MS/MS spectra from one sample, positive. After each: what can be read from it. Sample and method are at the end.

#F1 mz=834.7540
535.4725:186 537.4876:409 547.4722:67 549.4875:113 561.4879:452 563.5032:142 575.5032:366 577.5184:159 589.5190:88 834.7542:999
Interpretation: Lipid: TG 49:2 (C52H96O6, [M+NH4]+). Only the total of carbons and double bonds is known. RT = 10.3 min.
Fragment ions: m/z 535.4725 C34H63O4+ | m/z 537.4876 C34H65O4+ | m/z 547.4722 C35H63O4+ | m/z 549.4875 C35H65O4+ | m/z 561.4879 C36H65O4+ | m/z 563.5032 C36H67O4+ | m/z 575.5032 C37H67O4+ | m/z 577.5184 C37H69O4+ | m/z 589.5190 C38H69O4+ | m/z 834.7542 C52H100NO6+ precursor

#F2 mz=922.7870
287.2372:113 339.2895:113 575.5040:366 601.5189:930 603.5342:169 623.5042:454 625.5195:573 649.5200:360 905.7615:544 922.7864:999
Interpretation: [M+NH4]+ of TG 56:7, C59H100O6 (rule-based lipid annotation). RT = 10.2 min.
Fragment ions: m/z 287.2372 C20H31O+ | m/z 339.2895 C21H39O3+ | m/z 575.5040 C37H67O4+ | m/z 601.5189 C39H69O4+ | m/z 603.5342 C39H71O4+ | m/z 623.5042 C41H67O4+ | m/z 625.5195 C41H69O4+ | m/z 649.5200 C43H69O4+ | m/z 905.7615 C59H101O6+ loss of NH3 | m/z 922.7864 C59H104NO6+ precursor

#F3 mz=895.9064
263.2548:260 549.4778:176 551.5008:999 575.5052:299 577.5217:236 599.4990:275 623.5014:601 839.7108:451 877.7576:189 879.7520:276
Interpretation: Unassigned. RT = 10.3 min

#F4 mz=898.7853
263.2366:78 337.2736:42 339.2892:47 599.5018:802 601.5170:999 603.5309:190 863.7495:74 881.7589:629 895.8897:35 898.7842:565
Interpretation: triacylglycerol; TG 54:5; C57H100O6; [M+NH4]+. Sum composition; the individual chains are not resolved. RT = 10.2 min.
Fragment ions: m/z 263.2366 C18H31O+ | m/z 337.2736 C21H37O3+ | m/z 339.2892 C21H39O3+ | m/z 599.5018 C39H67O4+ | m/z 601.5170 C39H69O4+ | m/z 603.5309 C39H71O4+ | m/z 863.7495 C57H99O5+ loss of H2O + NH3 | m/z 881.7589 C57H101O6+ loss of NH3 | m/z 898.7842 C57H104NO6+ precursor

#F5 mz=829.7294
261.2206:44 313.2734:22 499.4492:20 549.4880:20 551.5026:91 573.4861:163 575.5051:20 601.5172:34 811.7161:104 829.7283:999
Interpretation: Likely formula C53H96O6 ([M+H]+, ion C53H97O6+). Class: Glycerolipids. (p = 0.99). RT = 10.2 min.
Fragment ions: m/z 261.2206 C18H29O+ | m/z 313.2734 C19H37O3+ | m/z 499.4492 C34H59O2+ | m/z 549.4880 C35H65O4+ | m/z 551.5026 C35H67O4+ | m/z 573.4861 C37H65O4+ | m/z 575.5051 C37H67O4+ | m/z 601.5172 C39H69O4+ | m/z 811.7161 C53H95O5+ loss of H2O | m/z 829.7283 C53H97O6+ precursor

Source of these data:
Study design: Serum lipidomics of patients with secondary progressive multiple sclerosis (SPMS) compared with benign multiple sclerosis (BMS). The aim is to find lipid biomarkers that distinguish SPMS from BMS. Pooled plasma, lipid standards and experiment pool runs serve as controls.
Preparation in this study: Serum lipid extraction.
Method: LC-QTOF positive mode
Run type: pooled QC
Dataset: Metabolomics Workbench ST000688 - GNPS - Biomarkers for different types of Multiple Scelerosis (MS) (BMS vs SPMS lipidomics)
